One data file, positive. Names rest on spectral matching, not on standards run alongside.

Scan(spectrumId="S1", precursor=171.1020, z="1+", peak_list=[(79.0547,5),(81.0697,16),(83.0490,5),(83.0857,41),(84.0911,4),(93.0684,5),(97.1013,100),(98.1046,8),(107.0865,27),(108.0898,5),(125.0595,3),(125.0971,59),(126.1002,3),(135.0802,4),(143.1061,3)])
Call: Composition C9H15O3+; not identified further. RT 181 s.
Chance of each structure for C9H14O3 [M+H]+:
  3-butyl-3-methyloxolane-2,5-dione, CCCCC1(C)CC(=O)OC1=O (0.06)
  4-butyloxane-2,6-dione, CCCCC1CC(=O)OC(=O)C1 (0.04)
  not listed (0.90)
Annotated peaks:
  79.0547 C6H7+ (loss of C3H8O3)
  81.0697 C6H9+ (loss of C3H6O3)
  83.0490 C5H7O+ (loss of C4H8O2)
  83.0857 C6H11+ (loss of C3H4O3)
  97.1013 C7H13+ (loss of C2H2O3)
  107.0865 C8H11+ (loss of CH2O2 + H2O)
  125.0971 C8H13O+ (loss of CH2O2)
  135.0802 C9H11O+ (loss of 2 H2O)

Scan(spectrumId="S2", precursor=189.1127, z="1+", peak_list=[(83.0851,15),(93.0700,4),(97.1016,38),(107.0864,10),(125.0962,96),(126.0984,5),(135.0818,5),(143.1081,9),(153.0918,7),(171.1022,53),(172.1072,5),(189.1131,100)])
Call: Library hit: Azelaic acid; C9H16O4; [M+H]+; O=C(O)CCCCCCCC(=O)O. In shorthand, FA 9:1;O2. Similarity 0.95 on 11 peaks. RT 182 s.
Annotated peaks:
  83.0851 C6H11+
  97.1016 C7H13+ (loss of C2H4O4)
  107.0864 C8H11+ (loss of CH6O4)
  125.0962 C8H13O+ (loss of CH2O2 + H2O)
  153.0918 C9H13O2+ (loss of 2 H2O)
  171.1022 C9H15O3+ (loss of H2O)
  189.1131 precursor

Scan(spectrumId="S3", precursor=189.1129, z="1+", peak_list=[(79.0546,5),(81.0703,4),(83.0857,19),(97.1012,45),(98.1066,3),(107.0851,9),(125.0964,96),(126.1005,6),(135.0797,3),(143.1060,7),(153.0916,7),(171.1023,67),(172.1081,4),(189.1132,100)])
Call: C9H16O4, seen as [M+H]+. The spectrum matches Azelaic acid, O=C(O)CCCCCCCC(=O)O (MSI level 2). Shorthand FA 9:1;O2. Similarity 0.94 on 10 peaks. RT 181 s.
Annotated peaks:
  83.0857 C6H11+
  97.1012 C7H13+ (loss of C2H4O4)
  107.0851 C8H11+ (loss of CH6O4)
  125.0964 C8H13O+ (loss of CH2O2 + H2O)
  135.0797 C9H11O+ (loss of 3 H2O)
  143.1060 C8H15O2+ (loss of CH2O2)
  153.0916 C9H13O2+ (loss of 2 H2O)
  171.1023 C9H15O3+ (loss of H2O)
  189.1132 precursor

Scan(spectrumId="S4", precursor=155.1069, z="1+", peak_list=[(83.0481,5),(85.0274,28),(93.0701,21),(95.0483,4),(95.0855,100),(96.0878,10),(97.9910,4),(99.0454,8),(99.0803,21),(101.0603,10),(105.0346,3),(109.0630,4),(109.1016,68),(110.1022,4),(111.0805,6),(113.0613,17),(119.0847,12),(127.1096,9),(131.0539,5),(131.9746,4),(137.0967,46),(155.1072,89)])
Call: Likely formula C9H14O2 ([M+H]+, ion C9H15O2+). RT 195 s.
Chance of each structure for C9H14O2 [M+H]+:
  5-pent-1-enyloxolan-2-one, CCCC=CC1CCC(=O)O1 (0.14)
  5-(3-methylbut-1-enyl)oxolan-2-one, CC(C)C=CC1CCC(=O)O1 (0.04)
  not listed (0.82)
Annotated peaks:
  93.0701 C7H9+ (loss of C2H6O2)
  95.0855 C7H11+ (loss of C2H4O2)
  99.0803 C6H11O+ (loss of C3H4O)
  101.0603 C5H9O2+ (loss of C4H6)
  109.1016 C8H13+ (loss of CH2O2)
  111.0805 C7H11O+ (loss of C2H4O)
  119.0847 C9H11+ (loss of 2 H2O)
  137.0967 C9H13O+ (loss of H2O)
  155.1072 precursor

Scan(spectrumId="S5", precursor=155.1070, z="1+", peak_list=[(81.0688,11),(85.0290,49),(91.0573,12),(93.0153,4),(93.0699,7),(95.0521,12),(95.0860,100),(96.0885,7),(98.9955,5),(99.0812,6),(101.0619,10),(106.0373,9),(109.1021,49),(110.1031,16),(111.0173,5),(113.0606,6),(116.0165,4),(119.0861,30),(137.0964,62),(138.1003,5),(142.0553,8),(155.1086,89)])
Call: [M+H]+ of C9H14O2. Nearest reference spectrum Godecke, O=C1CC2(CCCCC2)CO1; the fit is partial, so an isomer is as likely. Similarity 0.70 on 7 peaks. RT 203 s.
Annotated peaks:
  93.0699 C7H9+ (loss of C2H6O2)
  95.0860 C7H11+ (loss of C2H4O2)
  109.1021 C8H13+ (loss of CH2O2)
  119.0861 C9H11+ (loss of 2 H2O)
  137.0964 C9H13O+ (loss of H2O)
  155.1086 precursor

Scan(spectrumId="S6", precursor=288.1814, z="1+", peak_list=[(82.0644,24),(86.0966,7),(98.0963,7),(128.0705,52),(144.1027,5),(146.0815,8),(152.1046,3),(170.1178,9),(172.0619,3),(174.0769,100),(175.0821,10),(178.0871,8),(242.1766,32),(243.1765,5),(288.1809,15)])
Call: Likely formula C14H25NO5 ([M+H]+, ion C14H26NO5+). RT 181 s.
Annotated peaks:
  82.0644 C5H8N+
  86.0966 C5H12N+
  98.0963 C6H12N+
  128.0705 C6H10NO2+
  144.1027 C7H14NO2+
  146.0815 C6H12NO3+
  170.1178 C9H16NO2+
  174.0769 C7H12NO4+
  288.1809 precursor

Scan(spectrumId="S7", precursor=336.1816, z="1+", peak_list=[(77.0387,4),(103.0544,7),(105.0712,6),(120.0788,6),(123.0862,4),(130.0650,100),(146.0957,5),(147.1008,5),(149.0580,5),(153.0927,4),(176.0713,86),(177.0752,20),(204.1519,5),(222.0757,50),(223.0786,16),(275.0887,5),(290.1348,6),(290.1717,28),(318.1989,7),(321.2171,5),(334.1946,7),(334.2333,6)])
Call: Likely formula C18H25NO5 ([M+H]+, ion C18H26NO5+). RT 185 s.
Chance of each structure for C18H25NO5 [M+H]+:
  CCCCCC(=O)CC(NC(Cc1ccccc1)C(=O)O)C(=O)O (in silico) (0.17)
  not listed (0.83)
Annotated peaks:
  77.0387 C6H5+
  103.0544 C8H7+
  130.0650 C9H8N+
  146.0957 C10H12N+
  147.1008 C7H15O3+
  176.0713 C10H10NO2+
  222.0757 C11H12NO4+

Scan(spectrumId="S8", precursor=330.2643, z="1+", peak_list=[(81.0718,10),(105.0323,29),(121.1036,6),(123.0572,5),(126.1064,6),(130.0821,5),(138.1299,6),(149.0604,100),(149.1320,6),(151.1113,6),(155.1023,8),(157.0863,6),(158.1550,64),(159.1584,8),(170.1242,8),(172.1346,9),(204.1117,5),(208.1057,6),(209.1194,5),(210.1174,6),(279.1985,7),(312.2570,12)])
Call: Composition C18H36NO4+; not identified further. RT 201 s.
Annotated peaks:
  149.0604 C9H9O2+
  149.1320 C11H17+
  151.1113 C10H15O+
  157.0863 C8H13O3+
  158.1550 C9H20NO+

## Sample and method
Species: Homo sapiens
Acquired on: maXis
Study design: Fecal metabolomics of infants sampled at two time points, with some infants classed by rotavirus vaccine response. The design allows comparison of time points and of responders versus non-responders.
Sample metadata: extract: ethanol extraction; material: stool; recent antibiotic use: <1 month
Data set: CMI - UVA Fecal Metabolomics 10.11.2018
Keywords: CMI, GNPS, Fecal, Metabolomics
